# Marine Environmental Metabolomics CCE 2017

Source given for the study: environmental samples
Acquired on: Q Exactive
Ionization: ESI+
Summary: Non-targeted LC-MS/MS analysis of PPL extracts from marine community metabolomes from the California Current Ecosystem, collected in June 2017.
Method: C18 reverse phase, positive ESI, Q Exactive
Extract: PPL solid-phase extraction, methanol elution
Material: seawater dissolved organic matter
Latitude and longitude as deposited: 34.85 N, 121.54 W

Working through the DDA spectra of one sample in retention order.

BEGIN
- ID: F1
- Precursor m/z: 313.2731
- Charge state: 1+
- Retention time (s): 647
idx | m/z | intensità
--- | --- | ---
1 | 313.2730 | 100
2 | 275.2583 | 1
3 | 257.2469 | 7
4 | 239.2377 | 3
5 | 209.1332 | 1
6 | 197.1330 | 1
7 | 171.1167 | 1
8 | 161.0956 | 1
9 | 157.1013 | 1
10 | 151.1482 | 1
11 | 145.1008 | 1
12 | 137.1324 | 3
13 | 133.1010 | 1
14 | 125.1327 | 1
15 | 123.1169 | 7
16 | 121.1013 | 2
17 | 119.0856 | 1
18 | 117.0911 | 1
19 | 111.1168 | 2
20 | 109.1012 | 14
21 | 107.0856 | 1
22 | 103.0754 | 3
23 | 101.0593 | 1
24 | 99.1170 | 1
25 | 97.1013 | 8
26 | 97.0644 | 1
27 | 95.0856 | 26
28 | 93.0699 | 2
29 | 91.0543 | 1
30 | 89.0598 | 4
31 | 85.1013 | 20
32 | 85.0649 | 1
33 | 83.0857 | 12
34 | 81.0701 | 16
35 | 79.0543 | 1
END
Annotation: Composition C19H37O3+; not identified further. Likely class: Glycerolipids. (p = 1.00).
Peaks: 81.0701 C6H9+; 83.0857 C6H11+; 85.1013 C6H13+; 93.0699 C7H9+; 95.0856 C7H11+; 97.1013 C7H13+; 103.0754 C5H11O2+; 109.1012 C8H13+; 111.1168 C8H15+; 121.1013 C9H13+; 123.1169 C9H15+; 137.1324 C10H17+; 239.2377 C16H31O+; 257.2469 C16H33O2+; 313.2730 C19H37O3+ precursor

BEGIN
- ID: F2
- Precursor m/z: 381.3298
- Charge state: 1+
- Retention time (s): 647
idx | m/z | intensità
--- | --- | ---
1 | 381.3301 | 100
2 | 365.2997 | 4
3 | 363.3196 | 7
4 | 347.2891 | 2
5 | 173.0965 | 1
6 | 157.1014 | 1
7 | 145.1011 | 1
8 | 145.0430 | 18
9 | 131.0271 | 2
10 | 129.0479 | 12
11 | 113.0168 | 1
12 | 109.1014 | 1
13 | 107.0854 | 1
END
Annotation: Not annotated.

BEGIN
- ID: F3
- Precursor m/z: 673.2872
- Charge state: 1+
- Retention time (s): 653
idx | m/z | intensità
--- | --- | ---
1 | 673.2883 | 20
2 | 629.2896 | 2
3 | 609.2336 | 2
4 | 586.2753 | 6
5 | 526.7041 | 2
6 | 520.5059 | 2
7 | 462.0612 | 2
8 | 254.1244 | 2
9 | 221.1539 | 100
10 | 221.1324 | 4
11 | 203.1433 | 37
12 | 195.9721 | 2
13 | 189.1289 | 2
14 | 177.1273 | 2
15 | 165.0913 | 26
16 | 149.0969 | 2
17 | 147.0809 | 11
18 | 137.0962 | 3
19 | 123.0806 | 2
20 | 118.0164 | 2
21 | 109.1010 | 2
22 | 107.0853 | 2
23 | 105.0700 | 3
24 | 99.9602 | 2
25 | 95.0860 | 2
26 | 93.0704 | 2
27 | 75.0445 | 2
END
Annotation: Not annotated.

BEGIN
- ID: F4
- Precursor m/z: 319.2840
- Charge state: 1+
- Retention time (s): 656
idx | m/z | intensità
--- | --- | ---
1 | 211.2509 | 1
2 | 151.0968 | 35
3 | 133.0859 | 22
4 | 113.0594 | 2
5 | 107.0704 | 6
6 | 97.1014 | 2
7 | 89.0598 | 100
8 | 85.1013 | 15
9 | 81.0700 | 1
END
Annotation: [M+H]+, C18H38O4, CCCCCCCCCCCCOCCOCCOCCO, Triethylene Glycol Monododecyl Ether [level 2] Chain isomers are possible.
Peaks: 85.1013 C6H13+; 97.1014 C7H13+; 107.0704 C4H11O3+; 151.0968 C6H15O4+

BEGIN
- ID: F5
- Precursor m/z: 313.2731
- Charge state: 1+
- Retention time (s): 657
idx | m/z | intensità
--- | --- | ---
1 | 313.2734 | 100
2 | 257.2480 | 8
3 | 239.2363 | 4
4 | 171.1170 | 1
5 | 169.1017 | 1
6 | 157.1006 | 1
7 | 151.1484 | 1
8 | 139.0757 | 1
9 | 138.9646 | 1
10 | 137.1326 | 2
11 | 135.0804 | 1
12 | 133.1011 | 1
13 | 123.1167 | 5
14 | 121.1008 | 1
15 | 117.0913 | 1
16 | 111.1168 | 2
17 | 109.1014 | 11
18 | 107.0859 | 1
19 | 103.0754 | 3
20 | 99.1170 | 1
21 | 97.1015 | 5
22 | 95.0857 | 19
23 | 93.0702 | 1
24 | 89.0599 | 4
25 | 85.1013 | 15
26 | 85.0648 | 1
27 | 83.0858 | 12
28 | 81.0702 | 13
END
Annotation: Composition C19H37O3+; not identified further. Likely class: Glycerolipids. (p = 1.00).
Peaks: 81.0702 C6H9+; 83.0858 C6H11+; 85.1013 C6H13+; 95.0857 C7H11+; 97.1015 C7H13+; 103.0754 C5H11O2+; 109.1014 C8H13+; 111.1168 C8H15+; 123.1167 C9H15+; 135.0804 C9H11O+; 137.1326 C10H17+; 239.2363 C16H31O+; 257.2480 C16H33O2+; 313.2734 C19H37O3+ precursor

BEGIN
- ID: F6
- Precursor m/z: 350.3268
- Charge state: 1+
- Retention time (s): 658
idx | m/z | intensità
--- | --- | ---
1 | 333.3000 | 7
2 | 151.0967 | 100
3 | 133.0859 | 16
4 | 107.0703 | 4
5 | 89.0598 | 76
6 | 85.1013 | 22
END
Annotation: C19H44NO4+; most likely C19H40O4 as [M+NH4]+. No structure assigned. Likely class: Organooxygen compounds. (p = 0.94).
Structure candidates for C19H40O4 [M+NH4]+, most likely first: 2-[2-(2-tridecoxyethoxy)ethoxy]ethanol, CCCCCCCCCCCCCOCCOCCOCCO (50%); 2-[2-(2-tridecan-2-yloxyethoxy)ethoxy]ethanol, CCCCCCCCCCCC(C)OCCOCCOCCO (9%); something else (41%)
Peaks: 85.1013 C6H13+; 107.0703 C4H11O3+; 151.0967 C6H15O4+; 333.3000 C19H41O4+
